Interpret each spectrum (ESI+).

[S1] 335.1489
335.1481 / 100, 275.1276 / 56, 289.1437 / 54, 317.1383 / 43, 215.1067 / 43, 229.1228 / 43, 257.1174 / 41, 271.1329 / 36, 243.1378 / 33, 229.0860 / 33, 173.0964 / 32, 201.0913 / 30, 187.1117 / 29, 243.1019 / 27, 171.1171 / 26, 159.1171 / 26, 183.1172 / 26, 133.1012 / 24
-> The ion is C18H23O6+. (p = 1.00). RT = 516 s.
Peak assignments: m/z 335.1481 C18H23O6+ (precursor); m/z 317.1383 C18H21O5+; m/z 289.1437 C17H21O4+; m/z 275.1276 C16H19O4+; m/z 271.1329 C17H19O3+; m/z 257.1174 C16H17O3+; m/z 243.1378 C16H19O2+; m/z 243.1019 C15H15O3+; m/z 229.1228 C15H17O2+; m/z 229.0860 C14H13O3+; m/z 215.1067 C14H15O2+; m/z 201.0913 C13H13O2+; m/z 187.1117 C13H15O+; m/z 183.1172 C14H15+; m/z 173.0964 C12H13O+; m/z 171.1171 C13H15+; m/z 159.1171 C12H15+; m/z 133.1012 C10H13+

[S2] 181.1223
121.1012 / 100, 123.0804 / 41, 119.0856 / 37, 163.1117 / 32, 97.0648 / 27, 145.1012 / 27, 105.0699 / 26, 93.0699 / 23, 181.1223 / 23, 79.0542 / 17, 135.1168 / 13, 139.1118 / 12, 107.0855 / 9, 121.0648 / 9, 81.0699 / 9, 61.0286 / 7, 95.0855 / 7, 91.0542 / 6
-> The ion is C11H17O2+. (p = 1.00). RT = 518 s.
Peak assignments: m/z 181.1223 C11H17O2+ (precursor); m/z 163.1117 C11H15O+; m/z 145.1012 C11H13+; m/z 139.1118 C9H15O+; m/z 135.1168 C10H15+; m/z 123.0804 C8H11O+; m/z 121.1012 C9H13+; m/z 121.0648 C8H9O+; m/z 119.0856 C9H11+; m/z 107.0855 C8H11+; m/z 105.0699 C8H9+; m/z 97.0648 C6H9O+; m/z 95.0855 C7H11+; m/z 93.0699 C7H9+; m/z 91.0542 C7H7+; m/z 81.0699 C6H9+; m/z 79.0542 C6H7+; m/z 61.0286 C2H5O2+

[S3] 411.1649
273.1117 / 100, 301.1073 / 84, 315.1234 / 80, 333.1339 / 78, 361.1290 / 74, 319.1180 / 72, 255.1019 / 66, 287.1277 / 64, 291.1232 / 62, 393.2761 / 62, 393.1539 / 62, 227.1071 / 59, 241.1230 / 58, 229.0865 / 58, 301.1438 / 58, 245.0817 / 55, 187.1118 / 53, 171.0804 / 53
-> C20H27O9+; most likely C20H26O9 as [M+H]+. No structure assigned. (p = 0.84). RT = 501 s.
Chance of each structure for C20H26O9 [M+H]+: COC(=O)C(C)C1OC(=O)C=C2C1C(O)C1OC(=O)C3(C)CC(O)C(O)C2(C)C13 (in silico) (0.08); COC(=O)C(C)C1OC(=O)CC2C1C(O)C1OC(=O)C3(C)C(O)C4OC4C2(C)C13 (in silico) (0.05); COC1C2OC(=O)C(C3(O)C4OC4C4(CC(C(C)O)C(=O)O4)C13C)C21OC1(C)C (0.05); none of these (0.82)
Peak assignments: m/z 393.1539 C20H25O8+; m/z 361.1290 C19H21O7+; m/z 333.1339 C18H21O6+; m/z 319.1180 C17H19O6+; m/z 315.1234 C18H19O5+; m/z 301.1438 C18H21O4+; m/z 301.1073 C17H17O5+; m/z 291.1232 C16H19O5+; m/z 287.1277 C17H19O4+; m/z 273.1117 C16H17O4+; m/z 245.0817 C14H13O4+; m/z 241.1230 C16H17O2+; m/z 229.0865 C14H13O3+; m/z 227.1071 C15H15O2+; m/z 187.1118 C13H15O+; m/z 171.0804 C12H11O+

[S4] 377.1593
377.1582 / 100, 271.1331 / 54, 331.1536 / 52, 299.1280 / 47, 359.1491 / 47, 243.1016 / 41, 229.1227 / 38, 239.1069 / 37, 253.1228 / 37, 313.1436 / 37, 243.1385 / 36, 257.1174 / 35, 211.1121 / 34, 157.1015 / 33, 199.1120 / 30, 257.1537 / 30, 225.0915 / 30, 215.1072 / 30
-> The ion is C20H25O7+. (p = 1.00). RT = 494 s.
Peak assignments: m/z 377.1582 C20H25O7+ (precursor); m/z 359.1491 C20H23O6+; m/z 331.1536 C19H23O5+; m/z 313.1436 C19H21O4+; m/z 299.1280 C18H19O4+; m/z 271.1331 C17H19O3+; m/z 257.1537 C17H21O2+; m/z 257.1174 C16H17O3+; m/z 253.1228 C17H17O2+; m/z 243.1385 C16H19O2+; m/z 243.1016 C15H15O3+; m/z 239.1069 C16H15O2+; m/z 229.1227 C15H17O2+; m/z 225.0915 C15H13O2+; m/z 215.1072 C14H15O2+; m/z 211.1121 C15H15O+; m/z 199.1120 C14H15O+; m/z 157.1015 C12H13+

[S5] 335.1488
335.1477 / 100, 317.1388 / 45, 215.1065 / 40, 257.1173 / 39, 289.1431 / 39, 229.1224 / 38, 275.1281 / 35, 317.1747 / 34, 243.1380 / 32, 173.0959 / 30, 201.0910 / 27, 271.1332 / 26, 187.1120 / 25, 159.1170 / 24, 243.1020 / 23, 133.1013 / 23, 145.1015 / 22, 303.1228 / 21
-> The ion is C18H23O6+. (p = 1.00). RT = 523 s.
Peak assignments: m/z 335.1477 C18H23O6+ (precursor); m/z 317.1388 C18H21O5+; m/z 303.1228 C17H19O5+; m/z 289.1431 C17H21O4+; m/z 275.1281 C16H19O4+; m/z 271.1332 C17H19O3+; m/z 257.1173 C16H17O3+; m/z 243.1380 C16H19O2+; m/z 243.1020 C15H15O3+; m/z 229.1224 C15H17O2+; m/z 215.1065 C14H15O2+; m/z 201.0910 C13H13O2+; m/z 187.1120 C13H15O+; m/z 173.0959 C12H13O+; m/z 159.1170 C12H15+; m/z 145.1015 C11H13+; m/z 133.1013 C10H13+

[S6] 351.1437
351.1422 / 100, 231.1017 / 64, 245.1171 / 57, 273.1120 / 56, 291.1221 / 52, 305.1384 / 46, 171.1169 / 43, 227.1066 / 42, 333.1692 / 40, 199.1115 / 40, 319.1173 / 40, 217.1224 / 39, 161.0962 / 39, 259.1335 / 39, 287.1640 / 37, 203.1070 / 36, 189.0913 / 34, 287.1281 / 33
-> The ion is C18H23O7+. (p = 1.00). RT = 517 s.
Peak assignments: m/z 351.1422 C18H23O7+ (precursor); m/z 319.1173 C17H19O6+; m/z 305.1384 C17H21O5+; m/z 291.1221 C16H19O5+; m/z 287.1281 C17H19O4+; m/z 273.1120 C16H17O4+; m/z 259.1335 C16H19O3+; m/z 245.1171 C15H17O3+; m/z 231.1017 C14H15O3+; m/z 227.1066 C15H15O2+; m/z 217.1224 C14H17O2+; m/z 203.1070 C13H15O2+; m/z 199.1115 C14H15O+; m/z 189.0913 C12H13O2+; m/z 171.1169 C13H15+; m/z 161.0962 C11H13O+

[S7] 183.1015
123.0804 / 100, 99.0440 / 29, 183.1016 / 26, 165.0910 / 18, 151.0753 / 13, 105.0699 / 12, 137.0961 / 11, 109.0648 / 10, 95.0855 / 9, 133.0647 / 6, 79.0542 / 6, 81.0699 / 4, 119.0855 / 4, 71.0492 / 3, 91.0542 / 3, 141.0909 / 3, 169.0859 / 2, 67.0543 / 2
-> The ion is C10H15O3+. (p = 1.00). RT = 488 s.
Peak assignments: m/z 183.1016 C10H15O3+ (precursor); m/z 165.0910 C10H13O2+; m/z 151.0753 C9H11O2+; m/z 137.0961 C9H13O+; m/z 133.0647 C9H9O+; m/z 123.0804 C8H11O+; m/z 119.0855 C9H11+; m/z 109.0648 C7H9O+; m/z 105.0699 C8H9+; m/z 99.0440 C5H7O2+; m/z 95.0855 C7H11+; m/z 81.0699 C6H9+; m/z 79.0542 C6H7+

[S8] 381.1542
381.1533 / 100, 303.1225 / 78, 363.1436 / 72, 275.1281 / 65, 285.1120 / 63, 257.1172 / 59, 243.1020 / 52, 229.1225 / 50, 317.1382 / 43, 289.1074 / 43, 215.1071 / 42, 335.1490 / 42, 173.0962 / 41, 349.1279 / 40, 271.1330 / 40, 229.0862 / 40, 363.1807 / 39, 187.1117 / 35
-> C19H25O8+; most likely C19H24O8 as [M+H]+. No structure assigned. (p = 0.87). RT = 498 s.
Peak assignments: m/z 381.1533 C19H25O8+ (precursor); m/z 363.1436 C19H23O7+; m/z 349.1279 C18H21O7+; m/z 335.1490 C18H23O6+; m/z 317.1382 C18H21O5+; m/z 303.1225 C17H19O5+; m/z 289.1074 C16H17O5+; m/z 285.1120 C17H17O4+; m/z 275.1281 C16H19O4+; m/z 271.1330 C17H19O3+; m/z 257.1172 C16H17O3+; m/z 243.1020 C15H15O3+; m/z 229.1225 C15H17O2+; m/z 229.0862 C14H13O3+; m/z 215.1071 C14H15O2+; m/z 187.1117 C13H15O+; m/z 173.0962 C12H13O+

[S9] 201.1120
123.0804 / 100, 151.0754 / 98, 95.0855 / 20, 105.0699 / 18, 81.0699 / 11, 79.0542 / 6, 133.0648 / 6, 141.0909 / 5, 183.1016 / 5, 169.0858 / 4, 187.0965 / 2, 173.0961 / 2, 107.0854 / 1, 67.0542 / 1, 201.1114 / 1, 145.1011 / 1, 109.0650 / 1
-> The ion is C10H17O4+. (p = 1.00). RT = 504 s.
Peak assignments: m/z 201.1114 C10H17O4+ (precursor); m/z 183.1016 C10H15O3+; m/z 151.0754 C9H11O2+; m/z 141.0909 C8H13O2+; m/z 133.0648 C9H9O+; m/z 123.0804 C8H11O+; m/z 105.0699 C8H9+; m/z 95.0855 C7H11+; m/z 81.0699 C6H9+; m/z 79.0542 C6H7+

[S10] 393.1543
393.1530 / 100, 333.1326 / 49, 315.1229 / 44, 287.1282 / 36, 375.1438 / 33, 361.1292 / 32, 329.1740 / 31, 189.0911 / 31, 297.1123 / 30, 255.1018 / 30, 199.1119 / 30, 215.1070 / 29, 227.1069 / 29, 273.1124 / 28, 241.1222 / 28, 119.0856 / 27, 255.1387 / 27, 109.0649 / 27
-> The ion is C20H25O8+. (p = 1.00). RT = 520 s.
Peak assignments: m/z 393.1530 C20H25O8+ (precursor); m/z 375.1438 C20H23O7+; m/z 361.1292 C19H21O7+; m/z 333.1326 C18H21O6+; m/z 315.1229 C18H19O5+; m/z 297.1123 C18H17O4+; m/z 287.1282 C17H19O4+; m/z 273.1124 C16H17O4+; m/z 255.1387 C17H19O2+; m/z 255.1018 C16H15O3+; m/z 241.1222 C16H17O2+; m/z 227.1069 C15H15O2+; m/z 215.1070 C14H15O2+; m/z 199.1119 C14H15O+; m/z 189.0911 C12H13O2+; m/z 119.0856 C9H11+; m/z 109.0649 C7H9O+

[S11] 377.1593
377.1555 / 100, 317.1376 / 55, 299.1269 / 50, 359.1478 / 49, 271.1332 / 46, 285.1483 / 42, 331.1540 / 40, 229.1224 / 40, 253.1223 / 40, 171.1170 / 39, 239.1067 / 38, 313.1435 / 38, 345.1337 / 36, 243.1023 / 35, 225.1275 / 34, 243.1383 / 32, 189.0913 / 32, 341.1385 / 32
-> Unassigned. RT = 487 s

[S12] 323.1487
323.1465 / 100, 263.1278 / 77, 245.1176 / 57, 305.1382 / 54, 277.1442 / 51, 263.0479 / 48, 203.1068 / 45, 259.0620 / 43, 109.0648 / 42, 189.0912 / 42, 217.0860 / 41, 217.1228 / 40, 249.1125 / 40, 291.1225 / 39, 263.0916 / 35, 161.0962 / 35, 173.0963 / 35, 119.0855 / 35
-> No annotation. RT = 525 s

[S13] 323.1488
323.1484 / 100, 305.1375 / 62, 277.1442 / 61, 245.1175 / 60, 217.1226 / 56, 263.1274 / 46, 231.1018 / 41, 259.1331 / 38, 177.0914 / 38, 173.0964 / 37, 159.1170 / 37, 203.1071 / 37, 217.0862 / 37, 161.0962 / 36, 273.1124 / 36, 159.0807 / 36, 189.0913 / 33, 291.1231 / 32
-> C17H23O6+; most likely C17H22O6 as [M+H]+. No structure assigned. (p = 0.84). RT = 512 s.
Peak assignments: m/z 323.1484 C17H23O6+ (precursor); m/z 305.1375 C17H21O5+; m/z 291.1231 C16H19O5+; m/z 277.1442 C16H21O4+; m/z 273.1124 C16H17O4+; m/z 263.1274 C15H19O4+; m/z 259.1331 C16H19O3+; m/z 245.1175 C15H17O3+; m/z 231.1018 C14H15O3+; m/z 217.1226 C14H17O2+; m/z 217.0862 C13H13O3+; m/z 203.1071 C13H15O2+; m/z 189.0913 C12H13O2+; m/z 177.0914 C11H13O2+; m/z 173.0964 C12H13O+; m/z 161.0962 C11H13O+; m/z 159.1170 C12H15+; m/z 159.0807 C11H11O+

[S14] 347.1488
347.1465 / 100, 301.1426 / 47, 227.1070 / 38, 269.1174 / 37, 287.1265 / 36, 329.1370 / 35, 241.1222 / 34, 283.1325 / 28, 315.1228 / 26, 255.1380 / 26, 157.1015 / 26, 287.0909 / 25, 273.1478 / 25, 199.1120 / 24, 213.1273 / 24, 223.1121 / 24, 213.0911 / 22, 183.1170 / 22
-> Unknown. RT = 493 s

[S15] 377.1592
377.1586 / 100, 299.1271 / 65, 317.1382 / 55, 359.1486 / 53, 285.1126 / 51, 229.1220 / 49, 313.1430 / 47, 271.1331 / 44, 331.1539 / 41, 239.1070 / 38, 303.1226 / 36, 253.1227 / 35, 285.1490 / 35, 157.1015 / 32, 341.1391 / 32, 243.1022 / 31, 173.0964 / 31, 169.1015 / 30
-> C20H25O7+; most likely C20H24O7 as [M+H]+. No structure assigned. (p = 0.72). RT = 506 s.
Peak assignments: m/z 377.1586 C20H25O7+ (precursor); m/z 359.1486 C20H23O6+; m/z 341.1391 C20H21O5+; m/z 331.1539 C19H23O5+; m/z 317.1382 C18H21O5+; m/z 313.1430 C19H21O4+; m/z 303.1226 C17H19O5+; m/z 299.1271 C18H19O4+; m/z 285.1490 C18H21O3+; m/z 285.1126 C17H17O4+; m/z 271.1331 C17H19O3+; m/z 253.1227 C17H17O2+; m/z 243.1022 C15H15O3+; m/z 239.1070 C16H15O2+; m/z 229.1220 C15H17O2+; m/z 173.0964 C12H13O+; m/z 169.1015 C13H13+; m/z 157.1015 C12H13+

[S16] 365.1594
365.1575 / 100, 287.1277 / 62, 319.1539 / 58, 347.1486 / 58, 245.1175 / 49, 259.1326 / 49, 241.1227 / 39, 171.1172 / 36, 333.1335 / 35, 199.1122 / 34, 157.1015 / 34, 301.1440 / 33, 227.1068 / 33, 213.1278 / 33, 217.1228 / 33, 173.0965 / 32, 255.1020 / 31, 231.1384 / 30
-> The ion is C19H25O7+. (p = 1.00). RT = 515 s.
Peak assignments: m/z 365.1575 C19H25O7+ (precursor); m/z 347.1486 C19H23O6+; m/z 333.1335 C18H21O6+; m/z 319.1539 C18H23O5+; m/z 301.1440 C18H21O4+; m/z 287.1277 C17H19O4+; m/z 259.1326 C16H19O3+; m/z 255.1020 C16H15O3+; m/z 245.1175 C15H17O3+; m/z 241.1227 C16H17O2+; m/z 231.1384 C15H19O2+; m/z 227.1068 C15H15O2+; m/z 217.1228 C14H17O2+; m/z 213.1278 C15H17O+; m/z 199.1122 C14H15O+; m/z 173.0965 C12H13O+; m/z 171.1172 C13H15+; m/z 157.1015 C12H13+

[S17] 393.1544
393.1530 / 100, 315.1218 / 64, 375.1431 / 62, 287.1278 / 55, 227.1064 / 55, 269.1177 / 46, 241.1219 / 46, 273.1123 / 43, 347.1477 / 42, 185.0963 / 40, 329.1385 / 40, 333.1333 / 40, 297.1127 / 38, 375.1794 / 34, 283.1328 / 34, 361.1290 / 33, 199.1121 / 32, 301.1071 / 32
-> The ion is C20H25O8+. (p = 1.00). RT = 499 s.
Peak assignments: m/z 393.1530 C20H25O8+ (precursor); m/z 375.1431 C20H23O7+; m/z 361.1290 C19H21O7+; m/z 347.1477 C19H23O6+; m/z 333.1333 C18H21O6+; m/z 329.1385 C19H21O5+; m/z 315.1218 C18H19O5+; m/z 301.1071 C17H17O5+; m/z 297.1127 C18H17O4+; m/z 287.1278 C17H19O4+; m/z 283.1328 C18H19O3+; m/z 273.1123 C16H17O4+; m/z 269.1177 C17H17O3+; m/z 241.1219 C16H17O2+; m/z 227.1064 C15H15O2+; m/z 199.1121 C14H15O+; m/z 185.0963 C13H13O+

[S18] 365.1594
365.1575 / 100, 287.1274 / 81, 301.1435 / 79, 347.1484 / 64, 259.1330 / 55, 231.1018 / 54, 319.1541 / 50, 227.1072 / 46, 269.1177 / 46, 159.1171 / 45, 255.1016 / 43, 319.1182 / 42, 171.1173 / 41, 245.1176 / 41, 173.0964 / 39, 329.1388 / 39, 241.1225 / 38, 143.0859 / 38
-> C19H25O7+; most likely C19H24O7 as [M+H]+. No structure assigned. (p = 0.93). RT = 485 s.
Peak assignments: m/z 365.1575 C19H25O7+ (precursor); m/z 347.1484 C19H23O6+; m/z 329.1388 C19H21O5+; m/z 319.1541 C18H23O5+; m/z 319.1182 C17H19O6+; m/z 301.1435 C18H21O4+; m/z 287.1274 C17H19O4+; m/z 269.1177 C17H17O3+; m/z 259.1330 C16H19O3+; m/z 255.1016 C16H15O3+; m/z 245.1176 C15H17O3+; m/z 241.1225 C16H17O2+; m/z 231.1018 C14H15O3+; m/z 227.1072 C15H15O2+; m/z 173.0964 C12H13O+; m/z 171.1173 C13H15+; m/z 159.1171 C12H15+; m/z 143.0859 C11H11+

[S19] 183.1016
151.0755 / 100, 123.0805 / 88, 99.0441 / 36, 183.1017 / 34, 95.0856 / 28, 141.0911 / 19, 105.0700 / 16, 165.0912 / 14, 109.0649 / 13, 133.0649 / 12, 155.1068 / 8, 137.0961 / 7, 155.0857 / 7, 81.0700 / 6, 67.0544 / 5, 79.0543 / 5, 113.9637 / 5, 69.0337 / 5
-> The ion is C10H15O3+. (p = 0.98). RT = 511 s.
Peak assignments: m/z 183.1017 C10H15O3+ (precursor); m/z 165.0912 C10H13O2+; m/z 155.1068 C9H15O2+; m/z 151.0755 C9H11O2+; m/z 141.0911 C8H13O2+; m/z 137.0961 C9H13O+; m/z 133.0649 C9H9O+; m/z 123.0805 C8H11O+; m/z 109.0649 C7H9O+; m/z 105.0700 C8H9+; m/z 99.0441 C5H7O2+; m/z 95.0856 C7H11+; m/z 81.0700 C6H9+; m/z 79.0543 C6H7+; m/z 69.0337 C4H5O+; m/z 67.0544 C5H7+

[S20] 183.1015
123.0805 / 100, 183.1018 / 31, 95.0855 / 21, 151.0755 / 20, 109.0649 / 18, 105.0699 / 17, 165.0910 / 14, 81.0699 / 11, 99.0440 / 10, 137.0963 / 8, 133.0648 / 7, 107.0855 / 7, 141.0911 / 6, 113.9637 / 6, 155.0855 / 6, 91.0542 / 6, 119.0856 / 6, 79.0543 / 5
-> The ion is C10H15O3+. (p = 0.98). RT = 495 s.
Peak assignments: m/z 183.1018 C10H15O3+ (precursor); m/z 165.0910 C10H13O2+; m/z 151.0755 C9H11O2+; m/z 141.0911 C8H13O2+; m/z 137.0963 C9H13O+; m/z 133.0648 C9H9O+; m/z 123.0805 C8H11O+; m/z 119.0856 C9H11+; m/z 109.0649 C7H9O+; m/z 107.0855 C8H11+; m/z 105.0699 C8H9+; m/z 99.0440 C5H7O2+; m/z 95.0855 C7H11+; m/z 91.0542 C7H7+; m/z 81.0699 C6H9+; m/z 79.0543 C6H7+

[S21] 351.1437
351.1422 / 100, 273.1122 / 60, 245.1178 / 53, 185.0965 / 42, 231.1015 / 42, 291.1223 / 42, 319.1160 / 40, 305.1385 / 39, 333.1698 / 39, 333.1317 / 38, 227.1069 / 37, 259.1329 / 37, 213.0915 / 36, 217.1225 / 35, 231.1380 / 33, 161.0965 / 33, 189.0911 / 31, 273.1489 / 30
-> C18H23O7+; most likely C18H22O7 as [M+H]+. No structure assigned. (p = 0.88). RT = 511 s.
Peak assignments: m/z 351.1422 C18H23O7+ (precursor); m/z 305.1385 C17H21O5+; m/z 291.1223 C16H19O5+; m/z 273.1489 C17H21O3+; m/z 273.1122 C16H17O4+; m/z 259.1329 C16H19O3+; m/z 245.1178 C15H17O3+; m/z 231.1380 C15H19O2+; m/z 231.1015 C14H15O3+; m/z 227.1069 C15H15O2+; m/z 217.1225 C14H17O2+; m/z 213.0915 C14H13O2+; m/z 189.0911 C12H13O2+; m/z 185.0965 C13H13O+; m/z 161.0965 C11H13O+

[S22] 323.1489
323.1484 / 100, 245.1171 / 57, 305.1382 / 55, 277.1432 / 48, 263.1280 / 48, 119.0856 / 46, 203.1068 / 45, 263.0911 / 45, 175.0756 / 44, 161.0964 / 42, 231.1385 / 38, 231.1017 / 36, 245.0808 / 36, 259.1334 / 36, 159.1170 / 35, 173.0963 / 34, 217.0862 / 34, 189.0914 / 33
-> C17H23O6+; most likely C17H22O6 as [M+H]+. No structure assigned. (p = 0.84). RT = 499 s.
Chance of each structure for C17H22O6 [M+H]+: CC(C)(C)C12CC3OC(=O)C4(CCCC34C13COC(=O)C3O)O2 (0.07); CC1CCC23C4C(=O)OC2(OC2OC(=O)C4C2(C)C3(C)C)C1O (0.05); none of these (0.88)
Peak assignments: m/z 323.1484 C17H23O6+ (precursor); m/z 305.1382 C17H21O5+; m/z 277.1432 C16H21O4+; m/z 263.1280 C15H19O4+; m/z 263.0911 C14H15O5+; m/z 259.1334 C16H19O3+; m/z 245.1171 C15H17O3+; m/z 245.0808 C14H13O4+; m/z 231.1385 C15H19O2+; m/z 231.1017 C14H15O3+; m/z 217.0862 C13H13O3+; m/z 203.1068 C13H15O2+; m/z 189.0914 C12H13O2+; m/z 175.0756 C11H11O2+; m/z 173.0963 C12H13O+; m/z 161.0964 C11H13O+; m/z 159.1170 C12H15+; m/z 119.0856 C9H11+

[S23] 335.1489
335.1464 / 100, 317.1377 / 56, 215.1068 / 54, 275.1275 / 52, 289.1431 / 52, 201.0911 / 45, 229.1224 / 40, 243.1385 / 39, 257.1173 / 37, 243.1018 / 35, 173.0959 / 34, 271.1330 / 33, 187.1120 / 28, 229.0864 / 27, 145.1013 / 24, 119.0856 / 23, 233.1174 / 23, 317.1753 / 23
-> No confident match or formula. RT = 502 s

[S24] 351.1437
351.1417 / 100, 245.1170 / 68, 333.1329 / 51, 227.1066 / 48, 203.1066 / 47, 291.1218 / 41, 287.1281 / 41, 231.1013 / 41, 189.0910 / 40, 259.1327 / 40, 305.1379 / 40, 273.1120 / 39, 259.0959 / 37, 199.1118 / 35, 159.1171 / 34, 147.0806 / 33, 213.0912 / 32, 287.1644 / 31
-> No confident match or formula. RT = 493 s

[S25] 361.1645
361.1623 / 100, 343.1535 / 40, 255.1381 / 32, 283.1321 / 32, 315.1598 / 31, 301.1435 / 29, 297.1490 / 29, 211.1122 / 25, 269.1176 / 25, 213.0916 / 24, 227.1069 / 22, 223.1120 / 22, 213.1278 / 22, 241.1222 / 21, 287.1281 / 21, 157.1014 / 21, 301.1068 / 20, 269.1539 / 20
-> Unknown. RT = 515 s

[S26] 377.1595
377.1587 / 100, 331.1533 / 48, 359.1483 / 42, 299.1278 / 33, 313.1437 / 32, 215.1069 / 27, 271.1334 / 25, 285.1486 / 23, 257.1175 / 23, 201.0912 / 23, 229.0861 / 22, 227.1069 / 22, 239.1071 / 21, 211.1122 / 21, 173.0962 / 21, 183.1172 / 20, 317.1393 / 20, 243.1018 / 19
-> The ion is C20H25O7+. (p = 1.00). RT = 514 s.
Peak assignments: m/z 377.1587 C20H25O7+ (precursor); m/z 359.1483 C20H23O6+; m/z 331.1533 C19H23O5+; m/z 317.1393 C18H21O5+; m/z 313.1437 C19H21O4+; m/z 299.1278 C18H19O4+; m/z 285.1486 C18H21O3+; m/z 271.1334 C17H19O3+; m/z 257.1175 C16H17O3+; m/z 243.1018 C15H15O3+; m/z 239.1071 C16H15O2+; m/z 229.0861 C14H13O3+; m/z 227.1069 C15H15O2+; m/z 215.1069 C14H15O2+; m/z 211.1122 C15H15O+; m/z 201.0912 C13H13O2+; m/z 183.1172 C14H15+; m/z 173.0962 C12H13O+

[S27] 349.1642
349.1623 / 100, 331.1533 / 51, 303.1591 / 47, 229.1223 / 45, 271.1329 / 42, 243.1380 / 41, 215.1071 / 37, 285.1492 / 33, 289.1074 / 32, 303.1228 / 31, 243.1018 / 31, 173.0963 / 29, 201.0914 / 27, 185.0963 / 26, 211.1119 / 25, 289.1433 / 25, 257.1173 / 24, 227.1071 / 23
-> Unassigned. RT = 505 s

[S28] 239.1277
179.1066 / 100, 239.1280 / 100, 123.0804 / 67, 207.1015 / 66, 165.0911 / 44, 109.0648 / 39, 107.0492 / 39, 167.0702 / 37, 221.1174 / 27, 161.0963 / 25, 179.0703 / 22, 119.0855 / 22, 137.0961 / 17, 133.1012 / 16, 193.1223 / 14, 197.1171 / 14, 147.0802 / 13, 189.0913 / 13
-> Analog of Methyl jasmonate (CCC=CCC1C(=O)CCC1CC(=O)OC); mass difference +13.9793, +O -H2. That gives C13H18O4 ([M+H]+). The link is tentative. RT = 502 s.
Peak assignments: m/z 239.1280 C13H19O4+ (precursor); m/z 221.1174 C13H17O3+; m/z 207.1015 C12H15O3+; m/z 193.1223 C12H17O2+; m/z 189.0913 C12H13O2+; m/z 179.1066 C11H15O2+; m/z 179.0703 C10H11O3+; m/z 165.0911 C10H13O2+; m/z 161.0963 C11H13O+; m/z 147.0802 C10H11O+; m/z 137.0961 C9H13O+; m/z 133.1012 C10H13+; m/z 123.0804 C8H11O+; m/z 119.0855 C9H11+; m/z 109.0648 C7H9O+; m/z 107.0492 C7H7O+

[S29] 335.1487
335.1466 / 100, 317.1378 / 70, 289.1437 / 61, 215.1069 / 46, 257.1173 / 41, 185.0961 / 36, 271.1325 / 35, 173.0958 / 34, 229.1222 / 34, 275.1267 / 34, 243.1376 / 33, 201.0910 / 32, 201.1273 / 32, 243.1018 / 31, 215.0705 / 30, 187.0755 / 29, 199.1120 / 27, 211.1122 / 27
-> Unassigned. RT = 496 s

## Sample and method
Listed for the study as a whole: Synechococcus, environmental samples
Instrument: Q Exactive
Preparation in this study: Positive mode LC-MS/MS on a Q Exactive; marine dissolved organic matter and algal extracts.
Method: positive mode MS/MS, Q Exactive
Project: DOM Interlab-LCMS 2021 - lab22
